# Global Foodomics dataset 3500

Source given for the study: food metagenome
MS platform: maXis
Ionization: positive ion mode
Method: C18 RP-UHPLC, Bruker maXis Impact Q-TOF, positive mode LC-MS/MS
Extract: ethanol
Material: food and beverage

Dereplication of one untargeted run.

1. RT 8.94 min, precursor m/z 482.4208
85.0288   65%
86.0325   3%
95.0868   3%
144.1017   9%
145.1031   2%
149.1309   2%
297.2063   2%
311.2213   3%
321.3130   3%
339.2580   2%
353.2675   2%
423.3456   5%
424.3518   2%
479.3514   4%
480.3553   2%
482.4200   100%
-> Level 3: CAR 22:1 | C29H55NO4 | [M+H]+.
Annotated peaks: 482.4200 C29H56NO4+ (precursor); 144.1017 C7H14NO2+; 85.0288 C4H5O2+

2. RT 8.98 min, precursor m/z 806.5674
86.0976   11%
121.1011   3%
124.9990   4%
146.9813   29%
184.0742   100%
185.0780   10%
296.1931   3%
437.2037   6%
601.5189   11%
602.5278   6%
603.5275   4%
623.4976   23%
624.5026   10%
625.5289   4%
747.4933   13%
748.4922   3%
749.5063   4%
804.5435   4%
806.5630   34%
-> Likely formula C46H80NO8P ([M+H]+, ion C46H81NO8P+). Likely class: Glycerophospholipids.
Annotated peaks: 806.5630 C46H81NO8P+ (precursor); 602.5278 C35H73NO4P+; 601.5189 C39H69O4+; 184.0742 C5H15NO4P+; 86.0976 C5H12N+

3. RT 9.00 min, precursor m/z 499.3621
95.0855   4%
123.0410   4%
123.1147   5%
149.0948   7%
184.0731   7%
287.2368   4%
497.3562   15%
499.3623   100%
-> Unassigned.

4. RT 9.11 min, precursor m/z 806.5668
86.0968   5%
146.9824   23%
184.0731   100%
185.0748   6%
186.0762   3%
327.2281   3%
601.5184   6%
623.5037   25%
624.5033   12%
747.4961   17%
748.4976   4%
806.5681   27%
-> Likely formula C46H80NO8P ([M+H]+, ion C46H81NO8P+). Likely class: Glycerophospholipids.
Annotated peaks: 806.5681 C46H81NO8P+ (precursor); 747.4961 C43H72O8P+; 184.0731 C5H15NO4P+; 86.0968 C5H12N+

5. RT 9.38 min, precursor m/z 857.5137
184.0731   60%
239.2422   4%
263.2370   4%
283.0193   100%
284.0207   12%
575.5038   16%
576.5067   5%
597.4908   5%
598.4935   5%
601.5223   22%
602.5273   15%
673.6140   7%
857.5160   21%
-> Not annotated.

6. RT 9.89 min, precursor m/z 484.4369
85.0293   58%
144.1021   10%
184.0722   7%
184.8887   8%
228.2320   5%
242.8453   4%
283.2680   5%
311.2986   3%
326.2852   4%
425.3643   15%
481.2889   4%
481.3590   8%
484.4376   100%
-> acylcarnitine; CAR 22:0; C29H57NO4; [M+H]+.
Annotated peaks: 484.4376 C29H58NO4+ (precursor); 425.3643 C26H49O4+; 228.2320 C14H30NO+; 144.1021 C7H14NO2+; 85.0293 C4H5O2+

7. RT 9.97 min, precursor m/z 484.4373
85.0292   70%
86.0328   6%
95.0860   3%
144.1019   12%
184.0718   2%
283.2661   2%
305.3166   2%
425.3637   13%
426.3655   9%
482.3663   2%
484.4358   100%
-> [M+H]+ of CAR 22:0, C29H57NO4 (rule-based lipid annotation).
Annotated peaks: 484.4358 C29H58NO4+ (precursor); 425.3637 C26H49O4+; 144.1019 C7H14NO2+; 85.0292 C4H5O2+

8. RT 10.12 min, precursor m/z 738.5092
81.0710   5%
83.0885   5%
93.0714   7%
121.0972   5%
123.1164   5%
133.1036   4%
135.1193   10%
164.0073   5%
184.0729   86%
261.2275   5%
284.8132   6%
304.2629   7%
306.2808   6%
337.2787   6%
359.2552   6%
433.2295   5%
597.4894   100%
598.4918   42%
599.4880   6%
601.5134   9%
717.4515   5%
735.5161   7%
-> Ion formula C41H73NO8P+; adduct and structure open. Likely class: Glycerophospholipids.
Annotated peaks: 597.4894 C39H65O4+; 306.2808 C20H36NO+; 184.0729 C5H15NO4P+; 123.1164 C9H15+; 81.0710 C6H9+

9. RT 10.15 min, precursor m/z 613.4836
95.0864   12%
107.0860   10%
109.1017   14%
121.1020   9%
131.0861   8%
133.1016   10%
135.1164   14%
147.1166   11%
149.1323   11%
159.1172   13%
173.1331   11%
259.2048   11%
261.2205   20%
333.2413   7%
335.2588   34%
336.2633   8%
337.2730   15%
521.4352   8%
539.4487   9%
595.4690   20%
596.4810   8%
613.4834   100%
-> Likely formula C39H64O5 ([M+H]+, ion C39H65O5+). Likely class: Glycerolipids.
Annotated peaks: 613.4834 C39H65O5+ (precursor); 596.4810 C39H64O4+•; 539.4487 C36H59O3+; 521.4352 C36H57O2+; 335.2588 C21H35O3+; 173.1331 C13H17+; 159.1172 C12H15+; 149.1323 C11H17+; 147.1166 C11H15+; 135.1164 C10H15+; 133.1016 C10H13+; 131.0861 C10H11+; 121.1020 C9H13+; 109.1017 C8H13+; 107.0860 C8H11+; 95.0864 C7H11+

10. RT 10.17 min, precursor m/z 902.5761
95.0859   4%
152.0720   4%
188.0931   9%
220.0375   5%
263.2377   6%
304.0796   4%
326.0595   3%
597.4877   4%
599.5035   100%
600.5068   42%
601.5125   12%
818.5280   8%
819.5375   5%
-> Ion formula C47H85NO13P+; adduct and structure open. Likely class: Glycerophospholipids.
Annotated peaks: 819.5375 C43H80O12P+; 599.5035 C39H67O4+; 263.2377 C18H31O+; 220.0375 C7H11NO5P+; 188.0931 C8H14NO4+; 95.0859 C7H11+

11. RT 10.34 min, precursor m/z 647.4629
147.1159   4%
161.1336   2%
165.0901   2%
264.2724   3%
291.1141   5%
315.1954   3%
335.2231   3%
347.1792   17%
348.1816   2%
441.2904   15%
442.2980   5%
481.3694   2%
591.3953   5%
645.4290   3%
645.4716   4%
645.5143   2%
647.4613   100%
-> No confident match or formula.

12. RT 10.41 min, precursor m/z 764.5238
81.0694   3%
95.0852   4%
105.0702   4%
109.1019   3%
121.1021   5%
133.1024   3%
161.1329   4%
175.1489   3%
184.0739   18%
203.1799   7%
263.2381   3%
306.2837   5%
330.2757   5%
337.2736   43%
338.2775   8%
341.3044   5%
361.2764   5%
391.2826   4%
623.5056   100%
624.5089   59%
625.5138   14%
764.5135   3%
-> Ion formula C43H75NO8P+; adduct and structure open. Likely class: Glycerophospholipids.
Annotated peaks: 623.5056 C41H67O4+; 337.2736 C21H37O3+; 203.1799 C15H23+; 184.0739 C5H15NO4P+; 121.1021 C9H13+; 105.0702 C8H9+; 95.0852 C7H11+

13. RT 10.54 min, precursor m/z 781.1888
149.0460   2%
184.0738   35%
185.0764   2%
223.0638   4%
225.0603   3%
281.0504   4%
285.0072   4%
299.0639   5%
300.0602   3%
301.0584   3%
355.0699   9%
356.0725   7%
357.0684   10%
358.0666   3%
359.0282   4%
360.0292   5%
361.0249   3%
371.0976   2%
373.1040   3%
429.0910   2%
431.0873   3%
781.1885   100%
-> Unknown.

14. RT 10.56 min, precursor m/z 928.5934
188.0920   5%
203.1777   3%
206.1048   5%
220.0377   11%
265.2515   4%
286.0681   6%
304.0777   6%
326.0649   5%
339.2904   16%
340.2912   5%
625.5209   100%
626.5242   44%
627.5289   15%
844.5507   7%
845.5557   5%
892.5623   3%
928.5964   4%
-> Likely formula C49H86NO13P ([M+H]+, ion C49H87NO13P+). Likely class: Glycerophospholipids.
Annotated peaks: 928.5964 C49H87NO13P+ (precursor); 845.5557 C45H82O12P+; 844.5507 C48H79NO9P+; 625.5209 C41H69O4+; 339.2904 C21H39O3+; 326.0649 C10H17NO9P+; 220.0377 C7H11NO5P+; 188.0920 C8H14NO4+

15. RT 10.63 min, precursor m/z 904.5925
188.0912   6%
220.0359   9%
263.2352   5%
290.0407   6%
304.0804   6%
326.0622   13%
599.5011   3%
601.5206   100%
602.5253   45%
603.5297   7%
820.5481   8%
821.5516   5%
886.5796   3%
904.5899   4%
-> Ion formula C47H87NO13P+; adduct and structure open. Likely class: Glycerophospholipids.
Annotated peaks: 904.5899 C47H87NO13P+ (precursor); 601.5206 C39H69O4+; 304.0804 C8H19NO9P+

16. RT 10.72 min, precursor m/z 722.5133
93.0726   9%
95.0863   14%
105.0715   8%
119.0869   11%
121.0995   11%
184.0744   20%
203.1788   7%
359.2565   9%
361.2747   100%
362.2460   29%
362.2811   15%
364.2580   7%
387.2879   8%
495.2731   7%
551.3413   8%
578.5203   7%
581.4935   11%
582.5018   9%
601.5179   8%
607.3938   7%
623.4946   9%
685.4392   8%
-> Ion formula C41H73NO7P+; adduct and structure open. Likely class: Glycerophospholipids.
Annotated peaks: 582.5018 C35H69NO3P+; 581.4935 C39H65O3+; 362.2460 C18H37NO4P+; 361.2747 C23H37O3+; 184.0744 C5H15NO4P+; 95.0863 C7H11+

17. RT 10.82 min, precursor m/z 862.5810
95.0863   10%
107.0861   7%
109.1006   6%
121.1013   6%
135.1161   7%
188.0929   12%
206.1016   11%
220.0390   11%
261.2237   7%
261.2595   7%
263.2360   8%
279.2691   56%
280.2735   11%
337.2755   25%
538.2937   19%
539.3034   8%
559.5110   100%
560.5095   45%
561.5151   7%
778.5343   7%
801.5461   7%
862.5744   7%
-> Likely formula C45H84NO12P ([M+H]+, ion C45H85NO12P+). Likely class: Glycerophospholipids.
Ranked candidates for C45H84NO12P [M+H]+: CCCCCC=CCC=CCCCCCCCC(=O)OC(COC=CCCCCCCCCCCCCCC)COP(=O)(O)OCCNCC1(O)OCC(O)C(O)C1O, p=0.44; none of these, p=0.56
Annotated peaks: 862.5744 C45H85NO12P+ (precursor); 559.5110 C37H67O3+; 337.2755 C21H37O3+; 279.2691 C19H35O+; 188.0929 C8H14NO4+; 121.1013 C9H13+; 109.1006 C8H13+; 107.0861 C8H11+; 95.0863 C7H11+

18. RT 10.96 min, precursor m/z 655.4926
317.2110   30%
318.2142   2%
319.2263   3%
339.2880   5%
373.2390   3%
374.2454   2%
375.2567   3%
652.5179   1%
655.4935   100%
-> Likely formula C39H68O6 ([M+Na]+, ion C39H68NaO6+).
Annotated peaks: 655.4935 C39H68NaO6+ (precursor); 373.2390 C23H33O4+; 339.2880 C19H40NaO3+; 319.2263 C18H32NaO3+; 317.2110 C20H29O3+

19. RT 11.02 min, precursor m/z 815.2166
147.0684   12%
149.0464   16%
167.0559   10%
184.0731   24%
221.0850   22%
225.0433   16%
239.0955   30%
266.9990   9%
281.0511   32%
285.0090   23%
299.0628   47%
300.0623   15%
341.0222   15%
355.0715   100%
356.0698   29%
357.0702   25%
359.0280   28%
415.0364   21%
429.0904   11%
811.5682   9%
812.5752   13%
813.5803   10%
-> No confident match or formula.

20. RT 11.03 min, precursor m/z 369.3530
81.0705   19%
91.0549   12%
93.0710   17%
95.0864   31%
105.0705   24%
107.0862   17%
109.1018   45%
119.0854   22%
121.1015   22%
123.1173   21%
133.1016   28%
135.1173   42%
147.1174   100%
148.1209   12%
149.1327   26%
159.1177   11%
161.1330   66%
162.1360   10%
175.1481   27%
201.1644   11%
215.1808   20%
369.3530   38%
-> Ion formula C27H45+; adduct and structure open. Likely class: Steroids and steroid derivatives.
Annotated peaks: 369.3530 C27H45+ (precursor); 215.1808 C16H23+; 201.1644 C15H21+; 175.1481 C13H19+; 161.1330 C12H17+; 159.1177 C12H15+; 149.1327 C11H17+; 147.1174 C11H15+; 135.1173 C10H15+; 133.1016 C10H13+; 123.1173 C9H15+; 121.1015 C9H13+; 119.0854 C9H11+; 109.1018 C8H13+; 107.0862 C8H11+; 105.0705 C8H9+; 95.0864 C7H11+; 93.0710 C7H9+; 91.0549 C7H7+; 81.0705 C6H9+

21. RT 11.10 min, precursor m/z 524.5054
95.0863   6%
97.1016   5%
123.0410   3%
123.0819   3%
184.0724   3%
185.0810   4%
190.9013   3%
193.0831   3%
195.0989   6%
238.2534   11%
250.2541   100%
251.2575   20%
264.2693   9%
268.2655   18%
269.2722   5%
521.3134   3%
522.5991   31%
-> Likely formula C33H65NO3 ([M+H]+, ion C33H66NO3+). Likely class: Sphingolipids.
Annotated peaks: 264.2693 C18H34N+; 250.2541 C17H32N+; 238.2534 C16H32N+; 97.1016 C7H13+; 95.0863 C7H11+

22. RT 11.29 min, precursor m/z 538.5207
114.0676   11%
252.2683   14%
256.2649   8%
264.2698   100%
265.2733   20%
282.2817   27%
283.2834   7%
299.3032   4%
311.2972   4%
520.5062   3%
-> Level 3: Cer 18:1;O2/16:0 | C34H67NO3 | [M+H]+. Double-bond positions are not determined.
Annotated peaks: 264.2698 C18H34N+; 256.2649 C16H34NO+; 252.2683 C17H34N+

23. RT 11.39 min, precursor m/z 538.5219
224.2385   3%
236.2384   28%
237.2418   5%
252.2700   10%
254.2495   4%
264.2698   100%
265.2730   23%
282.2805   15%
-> Level 3: Cer 18:1;O2/16:0 | C34H67NO3 | [M+H]+. Double-bond positions are not determined.
Annotated peaks: 282.2805 C18H36NO+; 264.2698 C18H34N+; 252.2700 C17H34N+; 236.2384 C16H30N+

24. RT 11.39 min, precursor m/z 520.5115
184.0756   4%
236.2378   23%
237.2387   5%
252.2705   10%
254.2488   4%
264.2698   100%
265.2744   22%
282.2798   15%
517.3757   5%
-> [M+H-H2O]+ of Cer 18:1;O2/16:0, C34H67NO3 (rule-based lipid annotation).
Annotated peaks: 282.2798 C18H36NO+; 264.2698 C18H34N+; 254.2488 C16H32NO+; 236.2378 C16H30N+

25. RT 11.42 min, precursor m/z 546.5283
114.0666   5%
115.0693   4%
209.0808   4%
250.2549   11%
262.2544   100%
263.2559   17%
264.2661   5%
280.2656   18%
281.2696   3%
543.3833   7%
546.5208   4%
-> Not annotated.

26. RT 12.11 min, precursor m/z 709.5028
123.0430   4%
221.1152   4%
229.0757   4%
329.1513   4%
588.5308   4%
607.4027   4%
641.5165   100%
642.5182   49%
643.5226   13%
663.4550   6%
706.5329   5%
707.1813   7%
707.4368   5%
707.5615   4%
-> Not annotated.

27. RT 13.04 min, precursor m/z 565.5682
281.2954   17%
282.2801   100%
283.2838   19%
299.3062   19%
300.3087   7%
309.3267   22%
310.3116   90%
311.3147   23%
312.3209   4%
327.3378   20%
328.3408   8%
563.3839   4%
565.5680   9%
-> Likely formula C36H72N2O2 ([M+H]+, ion C36H73N2O2+). Likely class: Fatty Acyls.
Ranked candidates for C36H72N2O2 [M+H]+: N-[2-(hexadecanoylamino)ethyl]octadecanamide, CCCCCCCCCCCCCCCCCC(=O)NCCNC(=O)CCCCCCCCCCCCCCC, p=0.53; none of these, p=0.47
Annotated peaks: 565.5680 C36H73N2O2+ (precursor); 327.3378 C20H43N2O+; 310.3116 C20H40NO+; 309.3267 C20H41N2+; 299.3062 C18H39N2O+; 282.2801 C18H36NO+; 281.2954 C18H37N2+
